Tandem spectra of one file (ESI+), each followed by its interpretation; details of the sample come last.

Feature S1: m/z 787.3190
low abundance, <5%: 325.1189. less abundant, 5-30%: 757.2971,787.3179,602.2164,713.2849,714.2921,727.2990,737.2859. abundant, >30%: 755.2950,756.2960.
No confident match or formula. Elutes at 313 s.

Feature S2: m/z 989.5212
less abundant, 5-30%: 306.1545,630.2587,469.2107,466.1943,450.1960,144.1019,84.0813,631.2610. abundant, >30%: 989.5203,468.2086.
No annotation. Elutes at 317 s.

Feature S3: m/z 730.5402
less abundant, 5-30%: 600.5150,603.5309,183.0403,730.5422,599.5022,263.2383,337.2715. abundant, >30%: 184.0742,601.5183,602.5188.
Level 3: PC 32:2 | C40H76NO8P | [M+H]+. Sum composition; the individual chains are not resolved. Elutes at 527 s.
Fragment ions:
  730.5422: C40H77NO8P+ precursor
  601.5183: C39H69O4+ (CH8NO4P lost)
  600.5150: C35H71NO4P+ (C5H6O4 lost)
  599.5022: C39H67O4+ (CH10NO4P lost)
  263.2383: C18H31O+
  184.0742: C5H15NO4P+

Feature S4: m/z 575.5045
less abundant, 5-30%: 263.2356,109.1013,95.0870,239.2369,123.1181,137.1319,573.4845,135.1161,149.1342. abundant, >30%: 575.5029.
C37H67O4+; most likely C37H68O5 as [M+H-H2O]+. No structure assigned. Estimated probability 0.91. Elutes at 547 s.
Fragment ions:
  575.5029: C37H67O4+ precursor
  263.2356: C18H31O+
  239.2369: C16H31O+
  137.1319: C10H17+
  135.1161: C10H15+
  123.1181: C9H15+
  109.1013: C8H13+

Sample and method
Source given for the study: food metagenome
Acquired on: maXis
Study design: Untargeted metabolomics survey of many fruits, vegetables and herbs as part of the Global FoodOmics project. Each food item is extracted with ethanol and profiled by LC-MS/MS, with solvent blanks between samples.
Preparation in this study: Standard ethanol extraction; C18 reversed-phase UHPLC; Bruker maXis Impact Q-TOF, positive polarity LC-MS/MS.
Extract: ethanol
Material: small red bell pepper with peel
Method: C18 RP-UHPLC, positive mode LC-MS/MS, Bruker maXis Impact
Dataset: GFOP - Food - Plate2 fruit vegetable
